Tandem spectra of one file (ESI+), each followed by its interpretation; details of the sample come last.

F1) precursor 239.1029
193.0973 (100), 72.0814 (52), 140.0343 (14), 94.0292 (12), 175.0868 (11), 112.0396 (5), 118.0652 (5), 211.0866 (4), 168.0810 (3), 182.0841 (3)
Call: Ion C11H15N2O4+, likely [M+H]+ of C11H14N2O4; structure open. tR 3.0 min.
Assigned peaks: 72.0814 C4H10N+; 94.0292 C5H4NO+; 112.0396 C5H6NO2+; 118.0652 C8H8N+; 140.0343 C6H6NO3+ loss of C5H9NO; 175.0868 C10H11N2O+ loss of CH2O2 + H2O; 193.0973 C10H13N2O2+ loss of CH2O2
Possible structures for C11H14N2O4 [M+H]+ (probability): CC(C)C(NC(=O)c1cccc(=O)[nH]1)C(=O)O, p=0.08; CC(C)C(NC(=O)c1ccc[nH]c1=O)C(=O)O, p=0.05; something else, p=0.87

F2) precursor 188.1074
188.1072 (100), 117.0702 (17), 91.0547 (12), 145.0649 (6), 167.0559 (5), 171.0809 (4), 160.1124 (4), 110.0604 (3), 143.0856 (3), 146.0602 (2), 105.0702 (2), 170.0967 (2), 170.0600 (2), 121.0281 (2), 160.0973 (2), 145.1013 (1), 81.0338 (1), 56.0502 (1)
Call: Ion formula C12H14NO+; adduct and structure open. tR 3.0 min.
Assigned peaks: 56.0502 C3H6N+; 81.0338 C5H5O+; 91.0547 C7H7+ loss of C5H7NO; 105.0702 C8H9+ loss of C4H5NO; 110.0604 C6H8NO+ loss of C6H6; 117.0702 C9H9+ loss of C3H5NO; 143.0856 C11H11+ loss of CH3NO; 145.0649 C10H9O+ loss of C2H5N; 145.1013 C11H13+ loss of HNCO; 146.0602 C9H8NO+ loss of C3H6; 160.1124 C11H14N+ loss of CO; 170.0967 C12H12N+ loss of H2O; 171.0809 C12H11O+ loss of NH3; 188.1072 precursor

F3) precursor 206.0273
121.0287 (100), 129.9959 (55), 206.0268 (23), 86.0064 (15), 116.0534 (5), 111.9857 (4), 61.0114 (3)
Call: Ion C10H8NO2S+, likely [M+H]+ of C10H7NO2S; structure open. Class: Organooxygen compounds. tR 3.0 min.
Assigned peaks: 86.0064 C3H4NS+; 111.9857 C4H2NOS+ loss of C6H6O; 121.0287 C7H5O2+ loss of C3H3NS; 129.9959 C4H4NO2S+ loss of C6H4; 206.0268 precursor
Possible structures for C10H7NO2S [M+H]+ (probability): (4-hydroxyphenyl)-(1,3-thiazol-2-yl)methanone, O=C(c1ccc(O)cc1)c1nccs1, p=0.44; (2-hydroxyphenyl)-(1,3-thiazol-2-yl)methanone, O=C(c1nccs1)c1ccccc1O, p=0.32; something else, p=0.24

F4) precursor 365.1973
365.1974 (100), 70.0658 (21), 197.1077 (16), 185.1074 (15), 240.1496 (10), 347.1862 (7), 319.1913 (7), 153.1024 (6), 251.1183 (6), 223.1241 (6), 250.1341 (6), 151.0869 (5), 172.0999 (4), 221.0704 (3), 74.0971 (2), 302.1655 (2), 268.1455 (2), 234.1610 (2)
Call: Ion C21H25N4O2+, likely [M+H]+ of C21H24N4O2; structure open. tR 3.0 min.
Assigned peaks: 70.0658 C4H8N+; 74.0971 C4H12N+; 151.0869 C8H11N2O+; 153.1024 C8H13N2O+; 172.0999 C11H12N2+•; 185.1074 C12H13N2+; 197.1077 C13H13N2+; 223.1241 C15H15N2+; 234.1610 C13H20N3O+; 240.1496 C15H18N3+; 250.1341 C16H16N3+; 251.1183 C16H15N2O+; 268.1455 C16H18N3O+ loss of C5H7NO; 302.1655 C20H20N3+ loss of CH5NO2; 365.1974 precursor

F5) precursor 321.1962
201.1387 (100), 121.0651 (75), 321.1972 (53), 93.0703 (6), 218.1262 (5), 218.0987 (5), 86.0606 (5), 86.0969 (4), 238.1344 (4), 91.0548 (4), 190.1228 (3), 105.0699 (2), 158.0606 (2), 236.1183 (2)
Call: Ion formula C21H25N2O+; adduct and structure open. tR 3.0 min.
Assigned peaks: 86.0606 C4H8NO+; 86.0969 C5H12N+; 93.0703 C7H9+; 121.0651 C8H9O+; 201.1387 C13H17N2+; 321.1972 precursor

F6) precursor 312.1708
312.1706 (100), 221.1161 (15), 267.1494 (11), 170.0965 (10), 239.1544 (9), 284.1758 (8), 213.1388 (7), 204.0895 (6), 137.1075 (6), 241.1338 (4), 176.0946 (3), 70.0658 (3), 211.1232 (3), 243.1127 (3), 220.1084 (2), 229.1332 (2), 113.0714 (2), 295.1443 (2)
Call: Ion formula C18H22N3O2+; adduct and structure open. tR 3.0 min.
Assigned peaks: 70.0658 C4H8N+; 113.0714 C5H9N2O+; 137.1075 C8H13N2+; 170.0965 C12H12N+; 176.0946 C10H12N2O+•; 204.0895 C11H12N2O2+•; 211.1232 C14H15N2+; 213.1388 C14H17N2+ loss of C4H5NO2; 220.1084 C11H14N3O2+ loss of C7H8; 221.1161 C11H15N3O2+•; 229.1332 C14H17N2O+ loss of C4H5NO; 239.1544 C16H19N2+ loss of C2H3NO2; 241.1338 C15H17N2O+ loss of C3H5NO; 243.1127 C14H15N2O2+ loss of C4H7N; 267.1494 C17H19N2O+ loss of CH3NO; 284.1758 C17H22N3O+ loss of CO; 295.1443 C18H19N2O2+ loss of NH3; 312.1706 precursor

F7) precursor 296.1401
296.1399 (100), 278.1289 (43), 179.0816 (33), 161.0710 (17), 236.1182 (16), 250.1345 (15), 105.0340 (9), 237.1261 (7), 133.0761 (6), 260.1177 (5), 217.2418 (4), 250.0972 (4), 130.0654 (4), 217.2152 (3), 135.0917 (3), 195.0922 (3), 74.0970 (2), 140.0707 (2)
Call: Ion C17H18N3O2+, likely [M+H]+ of C17H17N3O2; structure open. tR 3.0 min.
Assigned peaks: 105.0340 C7H5O+; 130.0654 C9H8N+; 133.0761 C8H9N2+; 135.0917 C8H11N2+; 140.0707 C7H10NO2+; 161.0710 C9H9N2O+; 179.0816 C9H11N2O2+; 195.0922 C13H11N2+; 236.1182 C15H14N3+ loss of C2H4O2; 237.1261 C15H15N3+•; 250.0972 C15H12N3O+ loss of C2H6O; 250.1345 C16H16N3+ loss of CH2O2; 278.1289 C17H16N3O+ loss of H2O; 296.1399 precursor

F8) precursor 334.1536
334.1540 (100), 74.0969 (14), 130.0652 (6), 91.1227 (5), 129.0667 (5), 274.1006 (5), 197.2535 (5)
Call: Ion formula C18H21N3NaO2+; adduct and structure open. This ion alone may not settle the call. tR 3.0 min.
Assigned peaks: 74.0969 C4H12N+; 129.0667 C5H9N2O2+; 130.0652 C9H8N+; 334.1540 precursor

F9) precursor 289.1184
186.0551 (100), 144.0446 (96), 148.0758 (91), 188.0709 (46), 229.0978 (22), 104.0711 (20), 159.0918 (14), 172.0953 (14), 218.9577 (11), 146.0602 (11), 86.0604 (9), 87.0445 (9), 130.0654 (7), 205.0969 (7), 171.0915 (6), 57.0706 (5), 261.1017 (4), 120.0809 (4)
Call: Ion C15H17N2O4+, likely [M+H]+ of C15H16N2O4; structure open. tR 3.1 min.
Assigned peaks: 57.0706 C4H9+; 86.0604 C4H8NO+; 87.0445 C4H7O2+; 104.0711 C4H10NO2+; 130.0654 C9H8N+; 144.0446 C9H6NO+; 146.0602 C9H8NO+; 148.0758 C9H10NO+; 159.0918 C10H11N2+; 171.0915 C11H11N2+; 186.0551 C11H8NO2+; 188.0709 C11H10NO2+; 205.0969 C11H13N2O2+ loss of C4H4O2; 229.0978 C13H13N2O2+ loss of C2H4O2

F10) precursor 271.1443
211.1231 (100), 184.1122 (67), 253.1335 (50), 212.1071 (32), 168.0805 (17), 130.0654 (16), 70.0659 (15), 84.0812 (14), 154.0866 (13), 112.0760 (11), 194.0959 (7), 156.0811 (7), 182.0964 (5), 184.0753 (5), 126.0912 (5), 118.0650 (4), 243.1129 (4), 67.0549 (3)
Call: Ion formula C16H19N2O2+; adduct and structure open. tR 3.1 min.
Assigned peaks: 70.0659 C4H8N+; 84.0812 C5H10N+; 112.0760 C6H10NO+; 118.0650 C8H8N+; 126.0912 C7H12NO+; 130.0654 C9H8N+; 154.0866 C8H12NO2+; 156.0811 C11H10N+; 168.0805 C12H10N+; 182.0964 C13H12N+ loss of C3H7NO2; 184.0753 C12H10NO+ loss of C4H9NO; 184.1122 C13H14N+ loss of C3H5NO2; 194.0959 C14H12N+ loss of C2H7NO2; 211.1231 C14H15N2+ loss of C2H4O2; 212.1071 C14H14NO+ loss of C2H5NO; 253.1335 C16H17N2O+ loss of H2O

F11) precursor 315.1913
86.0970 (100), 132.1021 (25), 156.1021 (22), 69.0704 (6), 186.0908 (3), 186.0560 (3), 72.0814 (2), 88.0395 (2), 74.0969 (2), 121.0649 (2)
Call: Ion C15H27N2O5+, likely [M+H]+ of C15H26N2O5; structure open. Class: Carboxylic acids and derivatives. tR 3.1 min.
Assigned peaks: 69.0704 C5H9+; 86.0970 C5H12N+; 132.1021 C6H14NO2+; 156.1021 C8H14NO2+

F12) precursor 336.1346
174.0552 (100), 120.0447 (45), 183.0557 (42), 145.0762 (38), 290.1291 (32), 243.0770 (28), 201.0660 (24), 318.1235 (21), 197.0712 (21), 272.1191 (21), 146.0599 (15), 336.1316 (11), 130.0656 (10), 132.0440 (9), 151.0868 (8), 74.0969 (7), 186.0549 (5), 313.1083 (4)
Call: Ion C19H18N3O3+, likely [M+H]+ of C19H17N3O3; structure open. tR 3.1 min.
Assigned peaks: 120.0447 C7H6NO+; 130.0656 C9H8N+; 132.0440 C8H6NO+; 145.0762 C9H9N2+; 146.0599 C9H8NO+; 151.0868 C8H11N2O+; 174.0552 C10H8NO2+; 183.0557 C11H7N2O+; 186.0549 C11H8NO2+; 197.0712 C12H9N2O+; 201.0660 C11H9N2O2+; 243.0770 C13H11N2O3+ loss of C6H7N; 272.1191 C18H14N3+ loss of CH2O2 + H2O; 290.1291 C18H16N3O+ loss of CH2O2; 318.1235 C19H16N3O2+ loss of H2O; 336.1316 precursor

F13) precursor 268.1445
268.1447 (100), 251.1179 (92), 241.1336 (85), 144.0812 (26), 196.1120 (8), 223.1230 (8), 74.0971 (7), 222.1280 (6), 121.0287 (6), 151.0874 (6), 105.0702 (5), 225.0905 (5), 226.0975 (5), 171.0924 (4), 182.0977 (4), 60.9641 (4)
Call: Ion formula C16H18N3O+; adduct and structure open. tR 3.1 min.
Assigned peaks: 74.0971 C4H12N+; 105.0702 C8H9+; 144.0812 C10H10N+; 151.0874 C8H11N2O+; 171.0924 C11H11N2+ loss of C5H7NO; 182.0977 C13H12N+ loss of C3H6N2O; 196.1120 C14H14N+ loss of C2H4N2O; 223.1230 C15H15N2+ loss of CH3NO; 226.0975 C13H12N3O+ loss of C3H6; 241.1336 C15H17N2O+ loss of HCN; 251.1179 C16H15N2O+ loss of NH3; 268.1447 precursor

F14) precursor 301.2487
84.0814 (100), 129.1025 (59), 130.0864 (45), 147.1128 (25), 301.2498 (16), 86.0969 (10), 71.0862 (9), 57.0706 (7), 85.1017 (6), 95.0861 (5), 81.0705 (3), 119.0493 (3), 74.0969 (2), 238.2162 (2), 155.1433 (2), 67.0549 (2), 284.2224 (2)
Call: Lys-C10:0, C16H32N2O3, [M+H]+, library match (level 2). SMILES CCCCCCCCCC(=O)NC(CCCCN)C(=O)O Could also be C10:0 N-Acyl Lysine (CCCCCCCCCC(=O)NCCCCC(N)C(=O)O). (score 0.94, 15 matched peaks). tR 3.1 min.
Assigned peaks: 57.0706 C4H9+; 67.0549 C5H7+; 71.0862 C5H11+; 81.0705 C6H9+; 84.0814 C5H10N+; 85.1017 C6H13+; 95.0861 C7H11+; 129.1025 C6H13N2O+; 130.0864 C6H12NO2+; 147.1128 C6H15N2O2+; 155.1433 C10H19O+; 238.2162 C15H28NO+ loss of CH5NO2; 284.2224 C16H30NO3+ loss of NH3; 301.2498 precursor

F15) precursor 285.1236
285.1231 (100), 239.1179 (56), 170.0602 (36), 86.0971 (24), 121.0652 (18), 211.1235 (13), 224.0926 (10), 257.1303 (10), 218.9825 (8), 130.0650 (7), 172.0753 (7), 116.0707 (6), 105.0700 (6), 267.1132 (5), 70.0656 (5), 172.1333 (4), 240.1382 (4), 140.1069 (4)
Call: Ion formula C16H17N2O3+; adduct and structure open. tR 3.1 min.
Assigned peaks: 70.0656 C4H8N+; 105.0700 C8H9+; 116.0707 C5H10NO2+; 121.0652 C8H9O+; 130.0650 C9H8N+; 170.0602 C11H8NO+; 172.0753 C11H10NO+; 211.1235 C14H15N2+ loss of C2H2O3; 239.1179 C15H15N2O+ loss of CH2O2; 267.1132 C16H15N2O2+ loss of H2O; 285.1231 precursor

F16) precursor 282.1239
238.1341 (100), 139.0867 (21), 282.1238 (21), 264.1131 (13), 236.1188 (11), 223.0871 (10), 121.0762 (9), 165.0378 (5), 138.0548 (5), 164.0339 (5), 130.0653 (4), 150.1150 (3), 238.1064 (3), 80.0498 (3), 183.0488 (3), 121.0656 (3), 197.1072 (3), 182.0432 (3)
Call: Ion formula C16H16N3O2+; adduct and structure open. tR 3.1 min.
Assigned peaks: 121.0762 C7H9N2+; 138.0548 C7H8NO2+; 139.0867 C7H11N2O+; 223.0871 C14H11N2O+ loss of C2H5NO; 236.1188 C15H14N3+ loss of CH2O2; 238.1341 C15H16N3+ loss of CO2; 264.1131 C16H14N3O+ loss of H2O; 282.1238 precursor

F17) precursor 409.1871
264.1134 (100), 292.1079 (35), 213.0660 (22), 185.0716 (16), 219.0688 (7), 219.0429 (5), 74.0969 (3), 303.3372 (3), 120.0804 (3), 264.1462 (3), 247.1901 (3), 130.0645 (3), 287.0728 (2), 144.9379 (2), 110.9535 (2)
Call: Ion C22H25N4O4+, likely [M+H]+ of C22H24N4O4; structure open. tR 3.2 min.
Assigned peaks: 185.0716 C11H9N2O+; 213.0660 C12H9N2O2+; 264.1134 C16H14N3O+; 292.1079 C17H14N3O2+

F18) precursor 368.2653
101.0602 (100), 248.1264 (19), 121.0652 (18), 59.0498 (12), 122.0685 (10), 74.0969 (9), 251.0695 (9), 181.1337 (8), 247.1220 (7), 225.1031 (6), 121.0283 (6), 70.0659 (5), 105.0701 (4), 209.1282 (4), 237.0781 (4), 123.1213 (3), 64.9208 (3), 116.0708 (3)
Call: Ion C17H38NO7+, likely [M+NH4]+ of C17H34O7; structure open. tR 3.2 min.
Assigned peaks: 59.0498 C3H7O+; 101.0602 C5H9O2+; 105.0701 C8H9+; 121.0283 C7H5O2+; 121.0652 C8H9O+

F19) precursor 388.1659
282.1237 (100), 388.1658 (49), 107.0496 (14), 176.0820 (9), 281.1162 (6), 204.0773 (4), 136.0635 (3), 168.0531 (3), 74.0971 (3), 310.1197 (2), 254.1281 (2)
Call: Tentative composition C23H22N3O3+. tR 3.2 min.
Assigned peaks: 107.0496 C7H7O+; 176.0820 C9H10N3O+; 204.0773 C10H10N3O2+; 282.1237 C16H16N3O2+; 388.1658 precursor

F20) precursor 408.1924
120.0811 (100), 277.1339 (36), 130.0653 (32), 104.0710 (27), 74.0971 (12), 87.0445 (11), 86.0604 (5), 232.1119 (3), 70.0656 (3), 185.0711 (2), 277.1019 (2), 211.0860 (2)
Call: Ion C23H26N3O4+, likely [M+H]+ of C23H25N3O4; structure open. Class: Carboxylic acids and derivatives. tR 3.2 min.
Assigned peaks: 74.0971 C4H12N+; 86.0604 C4H8NO+; 87.0445 C4H7O2+; 104.0710 C4H10NO2+; 120.0811 C8H10N+; 130.0653 C9H8N+; 277.1339 C18H17N2O+
Possible structures for C23H25N3O4 [M+H]+ (probability): O=C(O)CCCNC(=O)C(Cc1ccccc1)NC(=O)Cc1c[nH]c2ccccc12 (in silico), p=0.21; something else, p=0.79

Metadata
Organism or sample type: Bacillus subtilis
Study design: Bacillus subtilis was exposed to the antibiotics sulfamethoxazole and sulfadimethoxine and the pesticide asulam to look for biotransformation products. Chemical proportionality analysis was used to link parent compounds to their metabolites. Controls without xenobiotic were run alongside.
Treatment: untreated control
Title: ChemProp2-Xenobiotic Metabolism
